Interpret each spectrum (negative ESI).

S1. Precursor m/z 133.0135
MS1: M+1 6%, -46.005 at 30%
71.013   72 (C3H3O2-)
72.992   28 (C2HO3-)
79.047   15
115.003   100 (C4H3O4-)
115.920   31
133.014   21 (precursor)
Composition C4H5O5-; not identified further. Observed at 180 s. Energy setting: 57.

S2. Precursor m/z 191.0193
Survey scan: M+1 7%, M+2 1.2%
57.034   5 (C3H5O-)
85.029   23 (C4H5O2-)
87.008   42 (C3H3O3-)
111.008   100 (C5H3O3-)
129.018   6 (C5H5O4-)
173.009   4 (C6H5O6-)
191.019   26 (precursor)
Putatively Citric acid (C6H8O7, [M-H]-): O=C(O)CC(O)(CC(=O)O)C(=O)O. Belongs to Organic acids and derivatives / Carboxylic acids and derivatives. Observed at 181 s. Energy setting: 57.

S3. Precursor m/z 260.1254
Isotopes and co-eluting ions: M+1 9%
71.013   14 (C3H3O2-)
88.039   20 (C3H6NO2-)
113.035   17 (C4H5N2O2-)
115.003   16 (C4H3O4-)
144.113   64 (C6H14N3O-)
145.098   67 (C6H13N2O2-)
216.134   23 (C9H18N3O3-)
225.086   18 (C10H13N2O4-)
242.113   45 (C10H16N3O4-)
260.124   100 (precursor)
Ion C10H18N3O5-, likely [M-H]- of C10H19N3O5; structure open. Class: Carboxylic acids and derivatives. Observed at 182 s. Energy setting: 57.
Candidates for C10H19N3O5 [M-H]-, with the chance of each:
  Alpha-Aspartyl-lysine, NCCCCC(NC(=O)C(N)CC(=O)O)C(=O)O, p=30%
  H-Lys-Asp-OH, NCCCCC(N)C(=O)NC(CC(=O)O)C(=O)O, p=6%
  NC(CCCCNC(=O)C(N)CC(=O)O)C(=O)O, p=5%
  not listed, p=59%

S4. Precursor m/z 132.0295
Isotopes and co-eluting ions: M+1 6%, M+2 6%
71.013   17 (C3H3O2-)
84.012   15
88.040   100 (C3H6NO2-)
115.003   18 (C4H3O4-)
Composition C4H6NO4-; not identified further. May be an in-source fragment. Observed at 182 s. Energy setting: 57.

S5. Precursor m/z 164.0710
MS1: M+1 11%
70.006   8
72.008   30 (C2H2NO2-)
147.044   100 (C9H7O2-)
164.071   57 (precursor)
Ion C9H10NO2-, likely [M-H]- of C9H11NO2; structure open. Observed at 185 s. Energy setting: 57.
Candidates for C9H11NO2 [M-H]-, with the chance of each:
  Phenylalanine, NC(Cc1ccccc1)C(=O)O, p=36%
  not listed, p=64%

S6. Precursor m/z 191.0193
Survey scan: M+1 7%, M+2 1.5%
57.034   6 (C3H5O-)
67.018   2
85.029   25 (C4H5O2-)
87.008   44 (C3H3O3-)
110.984   2
111.008   100 (C5H3O3-)
129.018   5 (C5H5O4-)
173.008   3 (C6H5O6-)
191.019   20 (precursor)
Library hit: Citric acid; C6H8O7; [M-H]-; O=C(O)CC(O)(CC(=O)O)C(=O)O. Observed at 185 s. Energy setting: 57.

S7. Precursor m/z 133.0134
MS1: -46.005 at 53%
71.013   79 (C3H3O2-)
77.037   31
115.003   100 (C4H3O4-)
133.014   36 (precursor)
Composition C4H5O5-; not identified further. Observed at 186 s. Energy setting: 57.

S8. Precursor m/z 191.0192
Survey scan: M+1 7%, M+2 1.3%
57.034   6 (C3H5O-)
67.018   2
85.029   24 (C4H5O2-)
87.008   44 (C3H3O3-)
102.948   6
111.008   100 (C5H3O3-)
129.018   7 (C5H5O4-)
173.008   3 (C6H5O6-)
191.019   24 (precursor)
[M-H]-, C6H8O7, O=C(O)CC(O)(CC(=O)O)C(=O)O, Citric acid [level 2]. Class: Organic acids and derivatives / Carboxylic acids and derivatives. Observed at 191 s. Energy setting: 57.

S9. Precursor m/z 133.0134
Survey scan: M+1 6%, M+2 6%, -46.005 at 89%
62.974   54
71.013   100 (C3H3O2-)
115.003   97 (C4H3O4-)
130.885   49
Composition C4H5O5-; not identified further. Observed at 195 s. Energy setting: 57.

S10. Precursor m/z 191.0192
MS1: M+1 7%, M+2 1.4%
57.034   5 (C3H5O-)
85.029   26 (C4H5O2-)
87.008   46 (C3H3O3-)
102.948   6
111.008   100 (C5H3O3-)
111.031   2
129.019   5 (C5H5O4-)
146.938   2
173.009   3 (C6H5O6-)
191.019   20 (precursor)
[M-H]-, C6H8O7, O=C(O)CC(O)(CC(=O)O)C(=O)O, Citric acid [level 2]. Observed at 196 s. Energy setting: 57.

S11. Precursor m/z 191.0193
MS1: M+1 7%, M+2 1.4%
57.034   6 (C3H5O-)
67.018   2
85.029   26 (C4H5O2-)
87.008   43 (C3H3O3-)
102.948   11
111.008   100 (C5H3O3-)
129.018   6 (C5H5O4-)
146.938   3
173.009   3 (C6H5O6-)
191.019   21 (precursor)
C6H8O7, seen as [M-H]-. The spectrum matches Citric acid, O=C(O)CC(O)(CC(=O)O)C(=O)O (MSI level 2). Belongs to Organic acids and derivatives / Carboxylic acids and derivatives. Observed at 204 s. Energy setting: 57.

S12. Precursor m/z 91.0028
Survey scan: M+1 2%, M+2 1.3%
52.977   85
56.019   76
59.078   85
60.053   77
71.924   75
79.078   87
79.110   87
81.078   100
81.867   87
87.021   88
Unassigned. Observed at 209 s. Energy setting: 57.

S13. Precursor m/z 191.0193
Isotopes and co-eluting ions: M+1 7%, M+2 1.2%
57.034   7 (C3H5O-)
85.029   26 (C4H5O2-)
87.008   49 (C3H3O3-)
102.948   13
110.984   2
111.008   100 (C5H3O3-)
129.019   5 (C5H5O4-)
146.938   3
173.008   2 (C6H5O6-)
191.019   20 (precursor)
C6H8O7, seen as [M-H]-. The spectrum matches Citric acid, O=C(O)CC(O)(CC(=O)O)C(=O)O (MSI level 2). Observed at 210 s. Energy setting: 57.

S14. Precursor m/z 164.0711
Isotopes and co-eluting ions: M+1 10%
72.008   41 (C2H2NO2-)
87.892   8
89.925   8
113.091   7
116.928   24
147.045   100 (C9H7O2-)
164.071   72 (precursor)
C9H11NO2, seen as [M-H]-; assigned to Phenylalanine, NC(Cc1ccccc1)C(=O)O. Class: Carboxylic acids and derivatives. Observed at 211 s. Energy setting: 57.
Candidates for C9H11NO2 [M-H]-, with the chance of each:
  Phenylalanine, NC(Cc1ccccc1)C(=O)O, p=94%
  not listed, p=6%

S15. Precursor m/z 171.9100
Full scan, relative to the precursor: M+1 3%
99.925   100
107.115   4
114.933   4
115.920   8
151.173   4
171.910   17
Unassigned. Observed at 214 s. Energy setting: 57.

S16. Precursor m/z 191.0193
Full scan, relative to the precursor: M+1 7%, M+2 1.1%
57.034   6 (C3H5O-)
85.029   25 (C4H5O2-)
87.008   45 (C3H3O3-)
87.924   3
102.948   15
111.008   100 (C5H3O3-)
129.018   8 (C5H5O4-)
146.937   5
173.008   3 (C6H5O6-)
191.019   22 (precursor)
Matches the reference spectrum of Citric acid. Formula C6H8O7, ion [M-H]-, structure O=C(O)CC(O)(CC(=O)O)C(=O)O. Belongs to Organic acids and derivatives / Carboxylic acids and derivatives. Observed at 214 s. Energy setting: 57.

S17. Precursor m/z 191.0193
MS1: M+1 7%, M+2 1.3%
57.034   6 (C3H5O-)
85.029   25 (C4H5O2-)
87.008   48 (C3H3O3-)
87.924   3
102.948   16
111.008   100 (C5H3O3-)
129.019   7 (C5H5O4-)
146.937   4
173.008   3 (C6H5O6-)
191.019   21 (precursor)
Level 2: Citric acid | C6H8O7 | [M-H]- | O=C(O)CC(O)(CC(=O)O)C(=O)O. Belongs to Carboxylic acids and derivatives. Observed at 218 s. Energy setting: 57.

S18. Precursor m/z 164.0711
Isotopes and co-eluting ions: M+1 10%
50.981   8
56.064   8
72.008   36 (C2H2NO2-)
147.044   100 (C9H7O2-)
164.071   69 (precursor)
Ion C9H10NO2-, likely [M-H]- of C9H11NO2; structure open. Observed at 219 s. Energy setting: 57.

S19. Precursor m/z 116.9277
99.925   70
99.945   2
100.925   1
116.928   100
Not annotated. Observed at 222 s. Energy setting: 57.

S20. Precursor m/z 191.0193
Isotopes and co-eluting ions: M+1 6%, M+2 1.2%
57.034   6 (C3H5O-)
85.029   26 (C4H5O2-)
87.008   48 (C3H3O3-)
87.924   4
102.948   15
111.008   100 (C5H3O3-)
129.019   7 (C5H5O4-)
146.938   6
173.008   3 (C6H5O6-)
191.019   20 (precursor)
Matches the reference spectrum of Citric acid. Formula C6H8O7, ion [M-H]-, structure O=C(O)CC(O)(CC(=O)O)C(=O)O. Observed at 222 s. Energy setting: 57.

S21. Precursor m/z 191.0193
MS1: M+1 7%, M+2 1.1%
57.034   6 (C3H5O-)
85.029   28 (C4H5O2-)
87.008   48 (C3H3O3-)
87.924   3
102.948   16
110.984   2
111.008   100 (C5H3O3-)
129.019   7 (C5H5O4-)
146.938   5
191.019   23 (precursor)
C6H8O7, seen as [M-H]-. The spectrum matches Citric acid, O=C(O)CC(O)(CC(=O)O)C(=O)O (MSI level 2). Observed at 227 s. Energy setting: 57.

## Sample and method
Instrument: Thermo Q Exactive HF hybrid Orbitrap
Dose: 20 µM
Material: bacterial growth medium
Treatment: Carisoprodol
Run type: medium control
Medium: Brain Heart Infusion
Sample: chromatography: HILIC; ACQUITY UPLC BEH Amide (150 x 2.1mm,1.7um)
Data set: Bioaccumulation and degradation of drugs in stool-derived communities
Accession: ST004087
